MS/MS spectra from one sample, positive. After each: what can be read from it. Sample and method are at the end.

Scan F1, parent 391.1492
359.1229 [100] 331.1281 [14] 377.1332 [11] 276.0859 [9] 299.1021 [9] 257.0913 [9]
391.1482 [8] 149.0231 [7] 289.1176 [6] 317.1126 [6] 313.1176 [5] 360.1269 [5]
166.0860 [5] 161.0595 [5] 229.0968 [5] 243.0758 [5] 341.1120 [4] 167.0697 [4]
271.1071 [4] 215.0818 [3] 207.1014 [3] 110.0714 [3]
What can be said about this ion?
Assigned ions: 359.1229 C18H19N2O6+, 331.1281 C17H19N2O5+, 276.0859 C14H14NO5+. C19H23N2O7+; most likely C19H22N2O7 as [M+H]+. No structure assigned. Estimated probability 0.96. Energy setting: 27.5.

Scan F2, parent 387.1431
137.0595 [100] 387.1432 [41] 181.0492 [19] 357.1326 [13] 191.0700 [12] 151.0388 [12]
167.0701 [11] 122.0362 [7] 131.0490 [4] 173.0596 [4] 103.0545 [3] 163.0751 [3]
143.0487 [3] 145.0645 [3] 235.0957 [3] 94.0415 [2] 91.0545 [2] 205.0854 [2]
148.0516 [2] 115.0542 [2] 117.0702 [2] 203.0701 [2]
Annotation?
Ion formula C21H23O7+; adduct and structure open. Estimated probability 1.00. Energy setting: 27.5.

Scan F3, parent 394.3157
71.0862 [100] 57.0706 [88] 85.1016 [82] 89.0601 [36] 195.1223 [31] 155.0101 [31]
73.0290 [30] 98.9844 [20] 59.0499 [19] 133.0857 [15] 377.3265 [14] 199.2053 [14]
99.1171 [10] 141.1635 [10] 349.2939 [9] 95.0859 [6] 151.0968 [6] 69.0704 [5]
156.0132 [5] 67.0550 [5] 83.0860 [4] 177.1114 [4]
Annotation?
C20H44NO6+; most likely C20H40O6 as [M+NH4]+. No structure assigned. Estimated probability 0.95. Energy setting: 27.5.

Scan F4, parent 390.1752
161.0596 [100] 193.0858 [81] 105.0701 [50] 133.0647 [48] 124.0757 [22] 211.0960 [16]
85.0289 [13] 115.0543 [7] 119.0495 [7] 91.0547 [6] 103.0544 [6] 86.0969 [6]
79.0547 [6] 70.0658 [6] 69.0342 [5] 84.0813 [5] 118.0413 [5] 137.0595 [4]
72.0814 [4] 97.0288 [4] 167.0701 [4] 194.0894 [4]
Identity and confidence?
Ion formula C17H28NO9+; adduct and structure open. Class: Organooxygen compounds. Estimated probability 1.00. Energy setting: 27.5.

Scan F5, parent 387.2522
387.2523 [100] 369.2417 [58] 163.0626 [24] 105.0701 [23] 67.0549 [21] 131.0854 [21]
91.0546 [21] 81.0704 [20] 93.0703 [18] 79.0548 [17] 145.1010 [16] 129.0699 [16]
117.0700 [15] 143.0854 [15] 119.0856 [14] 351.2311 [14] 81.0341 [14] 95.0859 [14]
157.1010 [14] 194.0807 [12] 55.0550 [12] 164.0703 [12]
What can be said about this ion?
Fragment formulas: 369.2417 C24H33O3+, 131.0854 C10H11+, 105.0701 C8H9+, 67.0549 C5H7+. Ion formula C24H35O4+; adduct and structure open. Estimated probability 1.00. Energy setting: 27.5.

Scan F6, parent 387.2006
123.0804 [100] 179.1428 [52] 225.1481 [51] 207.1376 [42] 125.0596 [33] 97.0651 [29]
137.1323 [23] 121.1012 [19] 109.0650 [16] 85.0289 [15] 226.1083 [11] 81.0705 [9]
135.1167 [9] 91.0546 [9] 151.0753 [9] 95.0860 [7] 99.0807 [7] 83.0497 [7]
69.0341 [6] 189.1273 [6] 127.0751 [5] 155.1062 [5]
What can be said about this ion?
C19H31O8+; most likely C19H30O8 as [M+H]+. No structure assigned. Estimated probability 0.82. Energy setting: 27.5.

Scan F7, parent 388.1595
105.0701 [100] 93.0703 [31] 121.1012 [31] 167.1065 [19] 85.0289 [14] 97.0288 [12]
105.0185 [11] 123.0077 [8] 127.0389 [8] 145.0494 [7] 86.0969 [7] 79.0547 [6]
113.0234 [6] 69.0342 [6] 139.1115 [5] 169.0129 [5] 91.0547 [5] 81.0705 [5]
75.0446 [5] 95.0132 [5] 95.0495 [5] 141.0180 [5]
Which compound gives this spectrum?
Ion formula C17H26NO9+; adduct and structure open. Class: Organooxygen compounds. Estimated probability 0.99. Energy setting: 27.5.

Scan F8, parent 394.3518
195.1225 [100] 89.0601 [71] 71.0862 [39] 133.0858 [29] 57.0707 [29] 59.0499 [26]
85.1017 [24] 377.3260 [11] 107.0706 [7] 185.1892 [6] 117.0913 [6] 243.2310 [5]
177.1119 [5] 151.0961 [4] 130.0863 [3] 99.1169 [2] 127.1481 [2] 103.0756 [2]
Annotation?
C21H48NO5+; most likely C21H44O5 as [M+NH4]+. No structure assigned. Class: Organooxygen compounds. Estimated probability 0.97. Energy setting: 27.5.
Candidates for C21H44O5 [M+NH4]+, with the chance of each: 2-[2-[2-(2-tridecoxyethoxy)ethoxy]ethoxy]ethanol, CCCCCCCCCCCCCOCCOCCOCCOCCO, p=0.30; 2-[2-[2-[2-(11-methyldodecoxy)ethoxy]ethoxy]ethoxy]ethanol, CC(C)CCCCCCCCCCOCCOCCOCCOCCO, p=0.05; not listed, p=0.65

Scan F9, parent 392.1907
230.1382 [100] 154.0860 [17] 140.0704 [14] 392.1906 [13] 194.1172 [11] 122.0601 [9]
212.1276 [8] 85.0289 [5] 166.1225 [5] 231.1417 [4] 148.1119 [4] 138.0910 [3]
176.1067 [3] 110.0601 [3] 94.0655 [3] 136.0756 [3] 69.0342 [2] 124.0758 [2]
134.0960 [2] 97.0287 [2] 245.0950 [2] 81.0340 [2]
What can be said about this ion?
C17H30NO9+; most likely C17H29NO9 as [M+H]+. No structure assigned. Estimated probability 0.97. Energy setting: 27.5.

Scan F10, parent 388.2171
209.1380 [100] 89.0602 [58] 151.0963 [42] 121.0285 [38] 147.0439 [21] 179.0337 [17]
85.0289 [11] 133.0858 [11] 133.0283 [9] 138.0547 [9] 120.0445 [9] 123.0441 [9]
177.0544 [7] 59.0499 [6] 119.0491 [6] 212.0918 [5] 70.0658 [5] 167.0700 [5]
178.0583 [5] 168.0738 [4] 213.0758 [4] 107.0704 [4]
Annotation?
Fragment formulas: 209.1380 C9H21O5+, 179.0337 C9H7O4+, 151.0963 C6H15O4+, 147.0439 C9H7O2+, 121.0285 C7H5O2+, 89.0602 C4H9O2+. C15H34NO10+; most likely C15H30O10 as [M+NH4]+. No structure assigned. Class: Organooxygen compounds. Estimated probability 0.96. Energy setting: 27.5.

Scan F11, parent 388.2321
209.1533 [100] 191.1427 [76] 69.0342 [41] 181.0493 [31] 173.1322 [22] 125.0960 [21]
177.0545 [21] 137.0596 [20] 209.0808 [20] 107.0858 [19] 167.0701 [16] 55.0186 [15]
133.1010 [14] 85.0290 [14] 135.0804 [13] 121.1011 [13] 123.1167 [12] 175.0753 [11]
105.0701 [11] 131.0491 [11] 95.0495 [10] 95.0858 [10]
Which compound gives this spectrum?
Fragment formulas: 209.1533 C13H21O2+, 191.1427 C13H19O+. C19H34NO7+; most likely C19H30O7 as [M+NH4]+. No structure assigned. Estimated probability 0.96. Energy setting: 27.5.

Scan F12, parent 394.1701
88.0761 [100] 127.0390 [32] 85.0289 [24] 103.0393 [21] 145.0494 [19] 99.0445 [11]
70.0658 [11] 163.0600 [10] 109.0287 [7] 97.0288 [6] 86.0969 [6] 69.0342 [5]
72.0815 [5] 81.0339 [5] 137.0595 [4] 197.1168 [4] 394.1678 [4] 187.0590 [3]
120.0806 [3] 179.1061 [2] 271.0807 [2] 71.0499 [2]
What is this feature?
Ion formula C16H28NO10+; adduct and structure open. Class: Saccharolipids. Estimated probability 1.00. Energy setting: 27.5.

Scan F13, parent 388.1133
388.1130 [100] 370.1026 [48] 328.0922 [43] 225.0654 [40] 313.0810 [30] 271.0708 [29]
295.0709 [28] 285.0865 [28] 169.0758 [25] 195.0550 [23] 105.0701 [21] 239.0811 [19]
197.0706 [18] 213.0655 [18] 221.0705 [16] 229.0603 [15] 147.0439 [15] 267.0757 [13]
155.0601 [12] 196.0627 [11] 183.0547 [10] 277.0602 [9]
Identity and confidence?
Main product ions: 370.1026 C18H16N3O6+, 328.0922 C16H14N3O5+, 295.0709 C16H11N2O4+, 285.0865 C15H13N2O4+, 271.0708 C14H11N2O4+, 225.0654 C13H9N2O2+. C18H18N3O7+; most likely C18H17N3O7 as [M+H]+. No structure assigned. Estimated probability 0.93. Energy setting: 27.5.

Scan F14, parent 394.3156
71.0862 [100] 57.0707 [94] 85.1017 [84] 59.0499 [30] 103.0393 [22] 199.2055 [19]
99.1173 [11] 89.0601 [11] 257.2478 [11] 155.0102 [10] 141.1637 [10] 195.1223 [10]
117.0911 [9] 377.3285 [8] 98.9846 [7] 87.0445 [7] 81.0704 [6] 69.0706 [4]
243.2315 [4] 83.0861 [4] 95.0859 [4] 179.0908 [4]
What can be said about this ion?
Main product ions: 71.0862 C5H11+, 57.0707 C4H9+. C20H44NO6+; most likely C20H40O6 as [M+NH4]+. No structure assigned. Estimated probability 0.92. Energy setting: 27.5.

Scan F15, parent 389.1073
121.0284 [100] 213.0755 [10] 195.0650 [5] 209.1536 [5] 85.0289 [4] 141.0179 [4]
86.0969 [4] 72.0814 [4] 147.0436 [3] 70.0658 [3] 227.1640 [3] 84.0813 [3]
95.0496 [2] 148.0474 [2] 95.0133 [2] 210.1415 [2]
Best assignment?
Fragments: 213.0755 C10H13O5+, 195.0650 C10H11O4+, 141.0179 C6H5O4+, 121.0284 C7H5O2+, 95.0496 C6H7O+, 85.0289 C4H5O2+. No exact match. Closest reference: 6-(3-benzoyloxy-2-hydroxypropoxy)-3,4,5-trihydroxyoxane-2-carboxylic acid, O=C(OCC(O)COC1OC(C(=O)O)C(O)C(O)C1O)c1ccccc1 ([M+H]+ 373.1129), shifted by +15.9949 (+O). That gives C16H20O11 ([M+H]+). The scaffold is a hypothesis. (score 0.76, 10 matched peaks). Energy setting: 27.5.

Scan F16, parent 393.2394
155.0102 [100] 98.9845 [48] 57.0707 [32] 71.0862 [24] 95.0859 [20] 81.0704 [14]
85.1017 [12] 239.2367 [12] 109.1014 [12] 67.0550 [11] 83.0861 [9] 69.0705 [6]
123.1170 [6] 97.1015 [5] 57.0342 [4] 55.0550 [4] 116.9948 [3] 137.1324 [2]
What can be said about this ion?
Ion formula C19H38O6P+; adduct and structure open. Class: Glycerophospholipids. Estimated probability 1.00. Energy setting: 27.5.
Candidates for C19H37O6P [M+H]+, with the chance of each: CPA(16:0/0:0), CCCCCCCCCCCCCCCC(=O)OCC1COP(=O)(O)O1, p=0.30; not listed, p=0.70

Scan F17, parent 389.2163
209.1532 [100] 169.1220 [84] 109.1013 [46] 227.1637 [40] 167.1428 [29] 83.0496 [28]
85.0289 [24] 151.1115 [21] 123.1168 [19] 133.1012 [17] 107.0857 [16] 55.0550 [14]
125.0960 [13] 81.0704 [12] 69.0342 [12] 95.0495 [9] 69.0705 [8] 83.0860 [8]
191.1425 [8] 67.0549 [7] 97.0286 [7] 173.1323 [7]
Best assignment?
C19H33O8+; most likely C19H32O8 as [M+H]+. No structure assigned. Estimated probability 0.93. Energy setting: 27.5.

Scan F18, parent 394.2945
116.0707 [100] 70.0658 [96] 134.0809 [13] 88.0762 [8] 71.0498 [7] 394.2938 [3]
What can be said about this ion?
Ion formula C23H40NO4+; adduct and structure open. Class: Carboxylic acids and derivatives. Estimated probability 1.00. Energy setting: 27.5.

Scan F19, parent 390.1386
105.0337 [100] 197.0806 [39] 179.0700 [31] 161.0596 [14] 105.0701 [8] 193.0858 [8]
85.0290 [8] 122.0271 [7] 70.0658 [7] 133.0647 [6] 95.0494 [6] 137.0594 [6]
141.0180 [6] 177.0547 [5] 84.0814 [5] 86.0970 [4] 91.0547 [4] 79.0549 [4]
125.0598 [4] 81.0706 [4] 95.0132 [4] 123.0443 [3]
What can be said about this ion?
Ion formula C16H24NO10+; adduct and structure open. Class: Organooxygen compounds. Estimated probability 1.00. Energy setting: 27.5.

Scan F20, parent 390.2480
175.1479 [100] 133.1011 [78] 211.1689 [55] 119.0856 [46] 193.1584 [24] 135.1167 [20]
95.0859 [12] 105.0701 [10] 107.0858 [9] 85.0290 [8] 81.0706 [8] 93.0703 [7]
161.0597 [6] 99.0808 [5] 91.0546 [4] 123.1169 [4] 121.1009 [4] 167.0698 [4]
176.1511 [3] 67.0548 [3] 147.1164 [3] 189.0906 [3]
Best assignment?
Fragment formulas: 211.1689 C13H23O2+, 193.1584 C13H21O+, 175.1479 C13H19+, 135.1167 C10H15+, 133.1011 C10H13+, 119.0856 C9H11+. C19H36NO7+; most likely C19H32O7 as [M+NH4]+. No structure assigned. Class: Prenol lipids. Estimated probability 0.98. Energy setting: 27.5.

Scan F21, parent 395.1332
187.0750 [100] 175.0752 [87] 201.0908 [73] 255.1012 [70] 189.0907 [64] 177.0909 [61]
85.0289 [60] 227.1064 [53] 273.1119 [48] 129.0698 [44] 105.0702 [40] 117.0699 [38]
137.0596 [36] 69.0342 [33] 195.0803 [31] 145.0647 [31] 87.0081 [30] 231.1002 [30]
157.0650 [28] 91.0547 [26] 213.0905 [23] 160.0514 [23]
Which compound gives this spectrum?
Level 4: C19H23O9+. Energy setting: 27.5.

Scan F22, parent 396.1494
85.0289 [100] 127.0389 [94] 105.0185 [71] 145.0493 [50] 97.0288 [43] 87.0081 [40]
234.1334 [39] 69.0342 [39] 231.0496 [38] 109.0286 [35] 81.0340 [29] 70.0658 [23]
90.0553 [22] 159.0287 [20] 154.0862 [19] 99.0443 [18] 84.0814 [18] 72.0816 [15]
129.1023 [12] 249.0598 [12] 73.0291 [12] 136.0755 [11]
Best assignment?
Main product ions: 145.0493 C6H9O4+, 127.0389 C6H7O3+, 105.0185 C3H5O4+, 97.0288 C5H5O2+, 87.0081 C3H3O3+, 85.0289 C4H5O2+. Ion formula C15H26NO11+; adduct and structure open. Estimated probability 0.99. Energy setting: 27.5.

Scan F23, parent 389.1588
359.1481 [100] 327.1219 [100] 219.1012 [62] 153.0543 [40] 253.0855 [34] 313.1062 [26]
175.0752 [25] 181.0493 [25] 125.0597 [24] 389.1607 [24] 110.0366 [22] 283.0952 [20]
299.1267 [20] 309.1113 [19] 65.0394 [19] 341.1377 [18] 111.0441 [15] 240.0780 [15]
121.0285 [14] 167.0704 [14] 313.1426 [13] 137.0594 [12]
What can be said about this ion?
Ion formula C21H25O7+; adduct and structure open. Estimated probability 0.99. Energy setting: 27.5.

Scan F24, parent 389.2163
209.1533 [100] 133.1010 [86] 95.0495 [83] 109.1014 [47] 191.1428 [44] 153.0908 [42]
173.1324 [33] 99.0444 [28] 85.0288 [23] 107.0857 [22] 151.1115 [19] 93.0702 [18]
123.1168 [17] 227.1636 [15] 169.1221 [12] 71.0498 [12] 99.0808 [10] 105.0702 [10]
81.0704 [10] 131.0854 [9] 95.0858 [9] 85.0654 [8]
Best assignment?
C19H33O8+; most likely C19H32O8 as [M+H]+. No structure assigned. Estimated probability 0.95. Energy setting: 27.5.

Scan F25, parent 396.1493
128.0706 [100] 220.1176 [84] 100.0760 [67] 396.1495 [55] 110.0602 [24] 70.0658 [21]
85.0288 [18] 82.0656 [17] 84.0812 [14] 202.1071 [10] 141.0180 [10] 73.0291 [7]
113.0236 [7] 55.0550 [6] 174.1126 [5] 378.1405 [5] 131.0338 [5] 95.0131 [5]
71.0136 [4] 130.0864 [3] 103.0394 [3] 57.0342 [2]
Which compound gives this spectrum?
Ion formula C15H26NO11+; adduct and structure open. Estimated probability 0.98. Energy setting: 27.5.

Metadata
Source given for the study: Pithecellobium dulce
Acquired on: Q Exactive
Study: Reference metabolome of Pithecellobium dulce, several tissues, redundant spectra removed
